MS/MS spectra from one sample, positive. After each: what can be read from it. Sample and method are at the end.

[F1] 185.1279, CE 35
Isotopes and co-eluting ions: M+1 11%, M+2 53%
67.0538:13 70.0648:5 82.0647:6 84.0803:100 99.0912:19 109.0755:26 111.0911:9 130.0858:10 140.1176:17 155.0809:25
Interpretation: Composition C9H17N2O2+; not identified further. Confidence 0.97. Eluted at 465 s.
Assigned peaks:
m/z 67.0538 C5H7+
m/z 70.0648 C4H8N+
m/z 82.0647 C5H8N+
m/z 84.0803 C5H10N+
m/z 99.0912 C5H11N2+ (loss of C4H6O2)
m/z 109.0755 C6H9N2+ (loss of C3H8O2)
m/z 111.0911 C6H11N2+ (loss of C3H6O2)
m/z 130.0858 C6H12NO2+ (loss of C3H5N)
m/z 155.0809 C7H11N2O2+ (loss of C2H6)

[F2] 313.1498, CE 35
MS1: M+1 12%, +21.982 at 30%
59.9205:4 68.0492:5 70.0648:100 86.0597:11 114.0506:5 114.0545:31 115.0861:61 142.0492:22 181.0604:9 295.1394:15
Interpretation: Composition C13H21N4O5+; not identified further. Class: Carboxylic acids and derivatives. Confidence 1.00. Eluted at 466 s.
Assigned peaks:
m/z 68.0492 C4H6N+
m/z 70.0648 C4H8N+
m/z 86.0597 C4H8NO+
m/z 114.0545 C5H8NO2+
m/z 115.0861 C5H11N2O+
m/z 142.0492 C6H8NO3+
m/z 181.0604 C8H9N2O3+
m/z 295.1394 C13H19N4O4+ (loss of H2O)

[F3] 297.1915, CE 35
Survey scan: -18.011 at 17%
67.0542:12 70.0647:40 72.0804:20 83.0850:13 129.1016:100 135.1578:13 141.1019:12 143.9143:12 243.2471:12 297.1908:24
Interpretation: C14H25N4O3+; most likely C14H24N4O3 as [M+H]+. No structure assigned. Confidence 0.93. Eluted at 469 s.
Assigned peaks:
m/z 67.0542 C5H7+
m/z 70.0647 C4H8N+
m/z 72.0804 C4H10N+
m/z 83.0850 C6H11+
m/z 129.1016 C6H13N2O+
m/z 141.1019 C7H13N2O+
m/z 297.1908 precursor

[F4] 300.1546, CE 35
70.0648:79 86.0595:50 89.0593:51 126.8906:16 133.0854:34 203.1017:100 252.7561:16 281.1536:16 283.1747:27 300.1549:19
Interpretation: C13H22N3O5+; most likely C13H21N3O5 as [M+H]+. No structure assigned. Confidence 0.96. Eluted at 474 s.
Assigned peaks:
m/z 70.0648 C4H8N+
m/z 86.0595 C4H8NO+
m/z 89.0593 C4H9O2+
m/z 133.0854 C6H13O3+
m/z 203.1017 C8H15N2O4+ (loss of C5H7NO)
m/z 300.1549 precursor

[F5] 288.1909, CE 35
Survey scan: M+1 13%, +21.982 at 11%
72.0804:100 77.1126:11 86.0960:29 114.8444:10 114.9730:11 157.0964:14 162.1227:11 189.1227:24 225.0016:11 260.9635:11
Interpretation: Composition C13H26N3O4+; not identified further. Confidence 0.93. Eluted at 474 s.
Assigned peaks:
m/z 72.0804 C4H10N+
m/z 86.0960 C5H12N+
m/z 157.0964 C7H13N2O2+
m/z 162.1227 C6H16N3O2+
m/z 189.1227 C8H17N2O3+ (loss of C5H9NO)
Chance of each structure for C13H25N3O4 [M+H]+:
Val-Gly-Leu, CC(C)CC(NC(=O)CNC(=O)C(N)C(C)C)C(=O)O (0.20)
Val-Gly-Ile, CCC(C)C(NC(=O)CNC(=O)C(N)C(C)C)C(=O)O (0.09)
Ile-Val-Gly, CCC(C)C(N)C(=O)NC(C(=O)NCC(=O)O)C(C)C (0.06)
Val-Ile-Gly, CCC(C)C(NC(=O)C(N)C(C)C)C(=O)NCC(=O)O (0.06)
CCCC(NC(=O)CN)C(=O)NC(C(=O)O)C(C)CC (in silico) (0.03)
not listed (0.56)

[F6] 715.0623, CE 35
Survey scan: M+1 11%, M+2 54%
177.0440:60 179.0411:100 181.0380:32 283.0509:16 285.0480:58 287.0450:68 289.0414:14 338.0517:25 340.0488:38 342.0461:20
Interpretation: No confident match or formula. Eluted at 476 s.

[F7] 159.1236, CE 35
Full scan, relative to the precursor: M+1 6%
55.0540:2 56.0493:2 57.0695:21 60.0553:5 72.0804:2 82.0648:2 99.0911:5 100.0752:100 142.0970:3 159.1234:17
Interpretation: C6H15N4O+; most likely C6H14N4O as [M+H]+. No structure assigned. Confidence 0.99. Eluted at 476 s.
Assigned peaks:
m/z 57.0695 C4H9+
m/z 99.0911 C5H11N2+ (loss of CH4N2O)
m/z 100.0752 C5H10NO+ (loss of CH5N3)
m/z 159.1234 precursor

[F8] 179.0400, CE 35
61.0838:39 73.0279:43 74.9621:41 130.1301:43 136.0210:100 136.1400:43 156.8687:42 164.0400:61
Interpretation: No annotation. Eluted at 477 s.

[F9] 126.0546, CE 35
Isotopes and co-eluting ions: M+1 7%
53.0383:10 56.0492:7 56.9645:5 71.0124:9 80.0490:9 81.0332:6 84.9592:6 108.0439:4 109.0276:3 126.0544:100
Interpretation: C6H8NO2+; most likely C6H7NO2 as [M+H]+. No structure assigned. Confidence 0.93. Eluted at 477 s.
Assigned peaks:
m/z 53.0383 C4H5+ (loss of C2H3NO2)
m/z 56.0492 C3H6N+ (loss of C3H2O2)
m/z 71.0124 C3H3O2+ (loss of C3H5N)
m/z 80.0490 C5H6N+ (loss of CH2O2)
m/z 81.0332 C5H5O+ (loss of CH3NO)
m/z 108.0439 C6H6NO+ (loss of H2O)
m/z 109.0276 C6H5O2+ (loss of NH3)
m/z 126.0544 precursor
Chance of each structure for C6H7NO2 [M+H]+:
2-methyl-4H-1,4-oxazepin-5-one, CC1=CNC(=O)C=CO1 (0.05)
Cc1c[nH]c(=O)cc1O (0.04)
4-hydroxy-3-methyl-1H-pyridin-2-one, Cc1c(O)cc[nH]c1=O (0.03)
not listed (0.88)

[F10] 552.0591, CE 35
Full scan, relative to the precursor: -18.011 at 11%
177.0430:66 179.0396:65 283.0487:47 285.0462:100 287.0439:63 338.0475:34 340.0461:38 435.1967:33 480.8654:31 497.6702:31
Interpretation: Not annotated. Eluted at 477 s.

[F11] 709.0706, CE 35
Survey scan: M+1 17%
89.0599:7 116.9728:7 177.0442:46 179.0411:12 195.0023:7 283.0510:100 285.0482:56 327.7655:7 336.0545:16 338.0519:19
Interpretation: Unassigned. Eluted at 480 s.

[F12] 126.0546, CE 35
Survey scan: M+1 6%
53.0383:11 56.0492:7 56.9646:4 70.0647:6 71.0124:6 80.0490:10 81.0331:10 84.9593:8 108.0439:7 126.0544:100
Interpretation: C6H8NO2+; most likely C6H7NO2 as [M+H]+. No structure assigned. Confidence 0.77. Eluted at 480 s.
Assigned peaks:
m/z 53.0383 C4H5+ (loss of C2H3NO2)
m/z 56.0492 C3H6N+ (loss of C3H2O2)
m/z 70.0647 C4H8N+ (loss of C2O2)
m/z 71.0124 C3H3O2+ (loss of C3H5N)
m/z 80.0490 C5H6N+ (loss of CH2O2)
m/z 81.0331 C5H5O+ (loss of CH3NO)
m/z 108.0439 C6H6NO+ (loss of H2O)
m/z 126.0544 precursor
Chance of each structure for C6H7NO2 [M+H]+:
2-methyl-4H-1,4-oxazepin-5-one, CC1=CNC(=O)C=CO1 (0.05)
5-hydroxy-2-methyl-3H-pyridin-4-one, CC1=NC=C(O)C(=O)C1 (0.04)
5-hydroxy-6-methyl-3H-pyridin-4-one, CC1=C(O)C(=O)CC=N1 (0.03)
not listed (0.88)

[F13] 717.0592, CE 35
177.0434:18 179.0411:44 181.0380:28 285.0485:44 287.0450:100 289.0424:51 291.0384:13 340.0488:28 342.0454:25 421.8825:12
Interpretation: Unknown. Eluted at 480 s.

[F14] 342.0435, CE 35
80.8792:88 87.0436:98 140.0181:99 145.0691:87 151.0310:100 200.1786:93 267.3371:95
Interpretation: Unassigned. Eluted at 481 s.

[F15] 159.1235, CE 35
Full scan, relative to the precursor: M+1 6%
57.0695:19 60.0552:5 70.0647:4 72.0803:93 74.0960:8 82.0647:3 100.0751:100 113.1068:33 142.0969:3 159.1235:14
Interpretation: C6H15N4O+; most likely C6H14N4O as [M+H]+. No structure assigned. Confidence 0.97. Eluted at 482 s.
Assigned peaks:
m/z 57.0695 C4H9+
m/z 70.0647 C4H8N+ (loss of C2H7N3O)
m/z 72.0803 C4H10N+ (loss of C2H5N3O)
m/z 74.0960 C4H12N+ (loss of C2H3N3O)
m/z 100.0751 C5H10NO+ (loss of CH5N3)
m/z 159.1235 precursor

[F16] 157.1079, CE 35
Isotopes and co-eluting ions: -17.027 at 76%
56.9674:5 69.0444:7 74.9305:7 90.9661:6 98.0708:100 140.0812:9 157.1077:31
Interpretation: Composition C6H13N4O+; not identified further. Confidence 0.99. Eluted at 482 s.
Assigned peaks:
m/z 69.0444 C3H5N2+ (loss of C3H8N2O)
m/z 98.0708 C4H8N3+ (loss of C2H5NO)
m/z 140.0812 C6H10N3O+ (loss of NH3)
m/z 157.1077 precursor
Chance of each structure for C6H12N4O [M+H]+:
3-(4,5-dihydro-1H-imidazol-2-ylamino)propanamide, NC(=O)CCNC1=NCCN1 (0.15)
NC(=O)CC1CCN=C(N)N1 (in silico) (0.04)
NC(=O)CCN1CCN=C1N (in silico) (0.04)
not listed (0.77)

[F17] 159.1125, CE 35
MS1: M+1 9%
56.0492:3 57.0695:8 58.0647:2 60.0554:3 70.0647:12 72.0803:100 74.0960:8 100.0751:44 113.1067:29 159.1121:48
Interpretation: C7H15N2O2+; most likely C7H14N2O2 as [M+H]+. No structure assigned. Confidence 0.95. Eluted at 483 s.
Assigned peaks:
m/z 57.0695 C4H9+
m/z 70.0647 C4H8N+ (loss of C3H7NO2)
m/z 72.0803 C4H10N+ (loss of C3H5NO2)
m/z 74.0960 C4H12N+ (loss of C3H3NO2)
m/z 100.0751 C5H10NO+ (loss of C2H5NO)
m/z 113.1067 C6H13N2+ (loss of CH2O2)
m/z 159.1121 precursor
Chance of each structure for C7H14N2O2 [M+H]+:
CC(=O)C(=O)NCCCCN (in silico) (0.09)
2-formamido-N,3-dimethylbutanamide, CNC(=O)C(NC=O)C(C)C (0.03)
not listed (0.88)

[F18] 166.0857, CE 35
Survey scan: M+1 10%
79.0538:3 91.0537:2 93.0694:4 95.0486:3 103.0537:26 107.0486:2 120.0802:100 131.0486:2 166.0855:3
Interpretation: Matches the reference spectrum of Phenylalanine. Formula C9H11NO2, ion [M+H]+, structure NC(Cc1ccccc1)C(=O)O. Compound class: Organic acids and derivatives > Carboxylic acids and derivatives. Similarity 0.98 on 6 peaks. Eluted at 484 s.
Assigned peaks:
m/z 79.0538 C6H7+ (loss of C3H5NO2)
m/z 91.0537 C7H7+ (loss of C2H5NO2)
m/z 93.0694 C7H9+ (loss of C2H3NO2)
m/z 95.0486 C6H7O+ (loss of C3H5NO)
m/z 103.0537 C8H7+ (loss of CH5NO2)
m/z 107.0486 C7H7O+ (loss of C2H5NO)
m/z 120.0802 C8H10N+ (loss of CH2O2)
m/z 166.0855 precursor

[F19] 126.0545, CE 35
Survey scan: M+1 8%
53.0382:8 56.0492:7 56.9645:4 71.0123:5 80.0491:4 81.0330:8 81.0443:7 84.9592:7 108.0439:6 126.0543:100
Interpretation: C6H8NO2+; most likely C6H7NO2 as [M+H]+. No structure assigned. Confidence 0.91. Eluted at 486 s.
Assigned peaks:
m/z 53.0382 C4H5+ (loss of C2H3NO2)
m/z 56.0492 C3H6N+ (loss of C3H2O2)
m/z 71.0123 C3H3O2+ (loss of C3H5N)
m/z 80.0491 C5H6N+ (loss of CH2O2)
m/z 81.0330 C5H5O+ (loss of CH3NO)
m/z 108.0439 C6H6NO+ (loss of H2O)
m/z 126.0543 precursor
Chance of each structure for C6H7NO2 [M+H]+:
2-methyl-4H-1,4-oxazepin-5-one, CC1=CNC(=O)C=CO1 (0.08)
Cc1c[nH]c(=O)cc1O (0.07)
2H-oxazocin-6-ol, Oc1ccc[nH]occ1 (0.04)
4-hydroxy-2-methyl-3H-pyridin-6-one, CC1=NC(=O)C=C(O)C1 (0.04)
not listed (0.77)

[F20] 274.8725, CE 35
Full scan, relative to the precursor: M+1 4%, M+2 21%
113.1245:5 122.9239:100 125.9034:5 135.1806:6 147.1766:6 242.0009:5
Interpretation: No confident match or formula. Eluted at 486 s.

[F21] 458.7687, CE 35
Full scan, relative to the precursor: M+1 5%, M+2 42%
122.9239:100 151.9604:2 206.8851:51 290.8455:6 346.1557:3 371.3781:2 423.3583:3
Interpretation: No annotation. Eluted at 486 s.

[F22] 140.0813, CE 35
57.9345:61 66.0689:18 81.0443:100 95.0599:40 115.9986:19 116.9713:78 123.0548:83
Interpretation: C6H10N3O+; most likely C6H9N3O as [M+H]+. No structure assigned. Confidence 0.97. Eluted at 487 s.
Assigned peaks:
m/z 81.0443 C4H5N2+ (loss of C2H5NO)
m/z 95.0599 C5H7N2+ (loss of CH3NO)
m/z 123.0548 C6H7N2O+ (loss of NH3)
Chance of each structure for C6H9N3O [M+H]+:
3-(1H-imidazol-5-yl)propanamide, NC(=O)CCc1cnc[nH]1 (0.10)
not listed (0.90)

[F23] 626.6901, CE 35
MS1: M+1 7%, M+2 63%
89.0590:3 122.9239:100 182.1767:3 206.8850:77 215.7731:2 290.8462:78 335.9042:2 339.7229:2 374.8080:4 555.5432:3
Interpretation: No confident match or formula. Eluted at 487 s.

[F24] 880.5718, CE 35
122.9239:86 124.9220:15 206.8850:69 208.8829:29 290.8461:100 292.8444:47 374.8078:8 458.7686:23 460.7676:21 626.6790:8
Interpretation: Unassigned. Eluted at 488 s.

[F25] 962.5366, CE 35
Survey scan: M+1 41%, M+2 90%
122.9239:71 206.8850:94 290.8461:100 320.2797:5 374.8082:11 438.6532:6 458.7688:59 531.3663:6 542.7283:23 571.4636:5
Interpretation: Unassigned. Eluted at 489 s.

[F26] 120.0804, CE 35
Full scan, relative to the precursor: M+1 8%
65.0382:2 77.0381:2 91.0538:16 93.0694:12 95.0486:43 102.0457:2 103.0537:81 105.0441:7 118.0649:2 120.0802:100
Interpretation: Composition C8H10N+; not identified further. Possibly formed in the source. Confidence 1.00. Eluted at 490 s.
Assigned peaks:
m/z 91.0538 C7H7+ (loss of CH3N)
m/z 93.0694 C7H9+ (loss of HCN)
m/z 103.0537 C8H7+ (loss of NH3)
m/z 120.0802 precursor

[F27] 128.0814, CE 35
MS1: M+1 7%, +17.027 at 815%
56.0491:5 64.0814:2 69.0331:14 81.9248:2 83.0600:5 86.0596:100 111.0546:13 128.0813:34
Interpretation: Composition C5H10N3O+; not identified further. Confidence 1.00. Eluted at 490 s.
Assigned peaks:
m/z 56.0491 C3H6N+ (loss of C2H4N2O)
m/z 69.0331 C4H5O+ (loss of CH5N3)
m/z 83.0600 C4H7N2+ (loss of CH3NO)
m/z 86.0596 C4H8NO+ (loss of CH2N2)
m/z 111.0546 C5H7N2O+ (loss of NH3)
m/z 128.0813 precursor

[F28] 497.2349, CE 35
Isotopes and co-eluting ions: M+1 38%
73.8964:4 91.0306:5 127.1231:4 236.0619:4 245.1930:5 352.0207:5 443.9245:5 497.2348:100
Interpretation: Unknown. Eluted at 490 s.

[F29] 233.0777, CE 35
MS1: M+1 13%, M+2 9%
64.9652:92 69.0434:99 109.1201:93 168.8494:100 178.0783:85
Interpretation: Not annotated. Eluted at 490 s.

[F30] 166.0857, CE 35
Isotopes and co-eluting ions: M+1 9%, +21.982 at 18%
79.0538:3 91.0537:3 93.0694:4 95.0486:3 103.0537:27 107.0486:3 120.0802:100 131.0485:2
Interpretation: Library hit: Phenylalanine; C9H11NO2; [M+H]+; NC(Cc1ccccc1)C(=O)O. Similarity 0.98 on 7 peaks. Eluted at 491 s.
Assigned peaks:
m/z 79.0538 C6H7+ (loss of C3H5NO2)
m/z 91.0537 C7H7+ (loss of C2H5NO2)
m/z 93.0694 C7H9+ (loss of C2H3NO2)
m/z 95.0486 C6H7O+ (loss of C3H5NO)
m/z 103.0537 C8H7+ (loss of CH5NO2)
m/z 107.0486 C7H7O+ (loss of C2H5NO)
m/z 120.0802 C8H10N+ (loss of CH2O2)

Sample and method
Organism: Homo sapiens
MS platform: Obitrap ID-X Tribrid
Sample metadata: time: 2-10 days (fresh, pre-placement); material: tibial bone; method: HILIC, positive ESI, metabolomics; clinical group: deceased body donor; decomposition stage: Fresh
Data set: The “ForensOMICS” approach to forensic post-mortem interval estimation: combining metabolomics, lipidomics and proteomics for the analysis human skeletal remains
